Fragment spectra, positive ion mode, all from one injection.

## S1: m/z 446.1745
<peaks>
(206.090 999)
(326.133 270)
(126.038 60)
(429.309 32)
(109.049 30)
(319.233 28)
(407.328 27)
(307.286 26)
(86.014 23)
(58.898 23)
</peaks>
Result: Ion C16H29N3NaO10+, likely [M+Na]+ of C16H29N3O10; structure open. Likely class: Organooxygen compounds. This ion alone may not settle the call. Estimated probability 0.91. Retention 0.9 min.
Peak assignments: 206.090 = C8H13N3NaO2+; 326.133 = C12H21N3NaO6+

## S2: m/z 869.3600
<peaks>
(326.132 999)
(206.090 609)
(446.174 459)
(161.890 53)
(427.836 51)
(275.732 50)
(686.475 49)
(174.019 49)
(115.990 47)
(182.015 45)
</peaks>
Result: Ion C32H58N6NaO20+, likely [2M+Na]+ of C16H29N3O10; structure open. Likely class: Organooxygen compounds. This ion alone may not settle the call. Estimated probability 0.91. Retention 0.9 min.
Peak assignments: 206.090 = C8H13N3NaO2+; 326.132 = C9H20N5O8+

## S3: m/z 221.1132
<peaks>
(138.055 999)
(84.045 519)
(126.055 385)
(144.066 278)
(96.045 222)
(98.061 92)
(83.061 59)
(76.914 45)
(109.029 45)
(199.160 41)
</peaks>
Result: Ion C8H17N2O5+, likely [M+H]+ of C8H16N2O5; structure open. Likely class: Organooxygen compounds. Estimated probability 0.99. Retention 0.9 min.
Ranked candidates for C8H16N2O5 [M+H]+: 0.29 2-acetamido-2-deoxy-beta-d-glucosylamine, CC(=O)NC1C(N)OC(CO)C(O)C1O; 0.05 CC(=O)NC1C(O)OC(CO)C(O)C1N; 0.04 CC(=O)NC1OC(CO)C(O)C(O)C1N; 0.62 other
Peak assignments: 83.061 = C4H7N2+; 84.045 = C4H6NO+; 96.045 = C5H6NO+; 98.061 = C5H8NO+; 109.029 = C6H5O2+; 126.055 = C6H8NO2+; 138.055 = C7H8NO2+; 144.066 = C6H10NO3+

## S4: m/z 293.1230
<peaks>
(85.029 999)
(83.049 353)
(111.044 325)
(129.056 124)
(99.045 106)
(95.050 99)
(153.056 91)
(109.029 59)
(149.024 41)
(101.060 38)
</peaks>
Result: Composition C12H21O8+; not identified further. Estimated probability 1.00. Retention 0.8 min.
Ranked candidates for C12H22O9 [M+H-H2O]+: 0.21 alpha-Rha-(1->2)-Rha, CC1OC(OC2C(O)OC(C)C(O)C2O)C(O)C(O)C1O; 0.04 CC1OC(OC2C(C)OC(O)C(O)C2O)C(O)C(O)C1O; 0.75 other
Peak assignments: 83.049 = C5H7O+; 85.029 = C4H5O2+; 95.050 = C6H7O+; 99.045 = C5H7O2+; 109.029 = C6H5O2+; 111.044 = C6H7O2+; 129.056 = C6H9O3+; 149.024 = C8H5O3+; 153.056 = C8H9O3+

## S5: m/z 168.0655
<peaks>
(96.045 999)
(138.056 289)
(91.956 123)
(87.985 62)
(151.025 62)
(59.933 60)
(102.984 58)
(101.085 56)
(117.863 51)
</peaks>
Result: Composition C8H10NO3+; not identified further. This ion alone may not settle the call. Estimated probability 0.98. Retention 0.8 min.
Peak assignments: 96.045 = C5H6NO+; 138.056 = C7H8NO2+

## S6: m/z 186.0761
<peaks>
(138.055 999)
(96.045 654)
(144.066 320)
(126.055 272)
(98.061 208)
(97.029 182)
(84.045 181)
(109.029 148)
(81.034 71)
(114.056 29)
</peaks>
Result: Composition C8H12NO4+; not identified further. Likely class: Organooxygen compounds. Estimated probability 1.00. Retention 0.8 min.
Ranked candidates: 0.30 N-acetylglucosamine, CC(=O)NC1C(O)OC(CO)C(O)C1O as [M+H-2H2O]+; 0.13 N-Acetyl-D-Mannosamine, CC(=O)NC(C=O)C(O)C(O)C(O)CO as [M+H-2H2O]+; 0.09 CC(=O)NC1C2OCC(O2)C(O)C1O as [M+H-H2O]+; 0.08 2-Acetamidoglucal, CC(=O)NC1=COC(CO)C(O)C1O as [M+H-H2O]+; 0.06 CC(=O)NC1=CC(O)C(CO)OC1O as [M+H-H2O]+; 0.34 other
Peak assignments: 81.034 = C5H5O+; 84.045 = C4H6NO+; 96.045 = C5H6NO+; 97.029 = C5H5O2+; 98.061 = C5H8NO+; 109.029 = C6H5O2+; 126.055 = C6H8NO2+; 138.055 = C7H8NO2+; 144.066 = C6H10NO3+

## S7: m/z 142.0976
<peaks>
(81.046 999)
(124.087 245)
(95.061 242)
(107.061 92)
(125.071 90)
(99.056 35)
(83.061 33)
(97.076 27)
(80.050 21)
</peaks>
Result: Neutral formula C6H11N3O ([M+H]+); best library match Histidinol, SMILES NC(CO)Cc1cnc[nH]1. (Organonitrogen compounds). Retention 0.5 min.
Peak assignments: 80.050 = C5H6N+; 81.046 = C4H5N2+; 83.061 = C4H7N2+; 95.061 = C5H7N2+; 97.076 = C5H9N2+; 99.056 = C4H7N2O+; 107.061 = C6H7N2+; 124.087 = C6H10N3+; 125.071 = C6H9N2O+

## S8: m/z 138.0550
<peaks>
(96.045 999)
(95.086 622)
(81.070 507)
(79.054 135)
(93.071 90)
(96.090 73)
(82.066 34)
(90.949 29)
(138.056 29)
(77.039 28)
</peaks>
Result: Composition C7H8NO2+; not identified further. May be an in-source fragment. Estimated probability 0.99. Retention 0.8 min.
Peak assignments: 79.054 = C6H7+; 96.045 = C5H6NO+; 138.056 = precursor

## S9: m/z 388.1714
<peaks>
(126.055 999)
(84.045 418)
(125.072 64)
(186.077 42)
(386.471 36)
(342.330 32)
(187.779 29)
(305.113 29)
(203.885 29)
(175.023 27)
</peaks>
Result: Composition C16H26N3O8+; not identified further. This ion alone may not settle the call. Estimated probability 0.93. Retention 0.9 min.
Peak assignments: 84.045 = C4H6NO+; 125.072 = C6H9N2O+; 126.055 = C6H8NO2+; 186.077 = C8H12NO4+

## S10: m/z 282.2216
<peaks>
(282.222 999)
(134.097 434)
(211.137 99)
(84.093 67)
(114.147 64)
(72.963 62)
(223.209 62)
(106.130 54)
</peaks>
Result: Ion C20H28N+, likely [M+H]+ of C20H27N; structure open. Estimated probability 0.91. Retention 12.8 min.
Peak assignments: 134.097 = C9H12N+; 211.137 = C15H17N+•; 282.222 = precursor

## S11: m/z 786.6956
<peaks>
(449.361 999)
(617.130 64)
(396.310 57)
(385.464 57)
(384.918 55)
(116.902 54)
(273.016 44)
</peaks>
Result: Not annotated. Retention 11.6 min.

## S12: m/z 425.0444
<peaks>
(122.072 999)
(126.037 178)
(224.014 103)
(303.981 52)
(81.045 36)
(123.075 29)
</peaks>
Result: Composition C12H19N4O7P2S+; not identified further. Likely class: Diazines. Estimated probability 1.00. Retention 0.8 min.
Peak assignments: 122.072 = C6H8N3+; 126.037 = C6H8NS+

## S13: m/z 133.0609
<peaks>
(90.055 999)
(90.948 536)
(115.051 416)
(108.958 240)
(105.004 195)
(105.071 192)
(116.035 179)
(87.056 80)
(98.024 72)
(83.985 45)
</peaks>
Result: Ion C4H9N2O3+, likely [M+H]+ of C4H8N2O3; structure open. Estimated probability 0.93. Retention 1.1 min.
Peak assignments: 87.056 = C3H7N2O+; 90.055 = C3H8NO2+; 98.024 = C4H4NO2+; 115.051 = C4H7N2O2+; 116.035 = C4H6NO3+

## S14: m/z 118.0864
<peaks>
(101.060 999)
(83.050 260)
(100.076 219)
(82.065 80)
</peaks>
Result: Composition C5H12NO2+; not identified further. Estimated probability 1.00. Retention 0.9 min.
Peak assignments: 82.065 = C5H8N+; 83.050 = C5H7O+; 100.076 = C5H10NO+; 101.060 = C5H9O2+

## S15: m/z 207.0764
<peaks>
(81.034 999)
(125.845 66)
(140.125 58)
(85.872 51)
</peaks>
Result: Ion C10H11N2O3+, likely [M+H]+ of C10H10N2O3; structure open. Estimated probability 0.95. Retention 3.3 min.
Ranked candidates for C10H12N2O4 [M+H-H2O]+: 0.11 Stavudine, Cc1cn(C2C=CC(CO)O2)c(=O)nc1O; 0.89 other
Peak assignments: 81.034 = C5H5O+

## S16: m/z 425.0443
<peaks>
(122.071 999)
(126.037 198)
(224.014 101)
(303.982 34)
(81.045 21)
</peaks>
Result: Composition C12H19N4O7P2S+; not identified further. Likely class: Diazines. Estimated probability 1.00. Retention 1.4 min.
Ranked candidates for C12H18N4O7P2S [M+H]+: 0.30 Thiamine pyrophosphate, Cc1ncc(C[n+]2csc(CCOP(=O)([O-])OP(=O)(O)O)c2C)c(N)n1; 0.70 other
Peak assignments: 122.071 = C6H8N3+; 126.037 = C6H8NS+

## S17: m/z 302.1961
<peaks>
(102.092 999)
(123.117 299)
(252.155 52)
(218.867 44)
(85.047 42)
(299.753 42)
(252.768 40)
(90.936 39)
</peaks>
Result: Composition C15H28NO5+; not identified further. Estimated probability 0.98. Retention 4.9 min.
Peak assignments: 102.092 = C5H12NO+; 123.117 = C9H15+

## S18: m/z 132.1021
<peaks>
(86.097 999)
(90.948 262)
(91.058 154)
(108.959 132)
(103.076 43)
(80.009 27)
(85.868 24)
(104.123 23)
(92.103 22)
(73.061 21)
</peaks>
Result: Ion C6H14NO2+, likely [M+H]+ of C6H13NO2; structure open. Likely class: Carboxylic acids and derivatives. Estimated probability 0.96. Retention 3.0 min.
Ranked candidates for C6H13NO2 [M+H]+: 0.37 Leucine, CC(C)CC(N)C(=O)O; 0.63 other
Peak assignments: 86.097 = C5H12N+; 103.076 = C5H11O2+

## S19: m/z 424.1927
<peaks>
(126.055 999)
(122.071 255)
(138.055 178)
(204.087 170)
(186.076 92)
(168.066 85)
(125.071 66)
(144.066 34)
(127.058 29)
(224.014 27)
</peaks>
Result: Ion C16H30N3O10+, likely [M+H]+ of C16H29N3O10; structure open. Likely class: Organooxygen compounds. Estimated probability 0.96. Retention 0.8 min.
Peak assignments: 122.071 = C6H8N3+; 125.071 = C6H9N2O+; 126.055 = C6H8NO2+; 138.055 = C7H8NO2+; 168.066 = C8H10NO3+; 186.076 = C8H12NO4+; 204.087 = C8H14NO5+

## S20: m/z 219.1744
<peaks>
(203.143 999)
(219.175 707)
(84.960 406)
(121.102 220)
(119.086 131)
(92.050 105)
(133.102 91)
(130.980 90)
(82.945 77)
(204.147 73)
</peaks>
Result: Composition C15H23O+; not identified further. Estimated probability 1.00. Retention 10.1 min.
Ranked candidates for C15H22O [M+H]+: 0.17 3,5-Di-tert-butylbenzaldehyde, CC(C)(C)c1cc(C=O)cc(C(C)(C)C)c1; 0.83 other
Peak assignments: 119.086 = C9H11+; 121.102 = C9H13+; 133.102 = C10H13+; 203.143 = C14H19O+; 219.175 = precursor

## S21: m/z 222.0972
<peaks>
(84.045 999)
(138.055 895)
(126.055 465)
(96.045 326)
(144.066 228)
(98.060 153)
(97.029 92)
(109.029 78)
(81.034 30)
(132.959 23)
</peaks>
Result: Ion C8H16NO6+, likely [M+H]+ of C8H15NO6; structure open. Likely class: Organooxygen compounds. Estimated probability 0.97. Retention 0.8 min.
Ranked candidates for C8H15NO6 [M+H]+: 0.37 N-acetylglucosamine, CC(=O)NC1C(O)OC(CO)C(O)C1O; 0.11 N-Acetyl-D-Mannosamine, CC(=O)NC(C=O)C(O)C(O)C(O)CO; 0.04 CC(=O)NC(C(=O)C(O)CO)C(O)CO; 0.48 other
Peak assignments: 84.045 = C4H6NO+; 96.045 = C5H6NO+; 97.029 = C5H5O2+; 98.060 = C5H8NO+; 109.029 = C6H5O2+; 126.055 = C6H8NO2+; 138.055 = C7H8NO2+; 144.066 = C6H10NO3+

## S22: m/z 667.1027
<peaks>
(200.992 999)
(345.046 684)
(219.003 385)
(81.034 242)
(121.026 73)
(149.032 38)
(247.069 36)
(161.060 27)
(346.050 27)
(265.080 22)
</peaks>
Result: Composition C20H30N4NaO16P2+; not identified further. Likely class: Pyrimidine nucleotides. Estimated probability 0.99. Retention 3.2 min.
Peak assignments: 81.034 = C5H5O+; 121.026 = C5H6NaO2+

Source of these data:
Acquired on: Thermo Fusion
Run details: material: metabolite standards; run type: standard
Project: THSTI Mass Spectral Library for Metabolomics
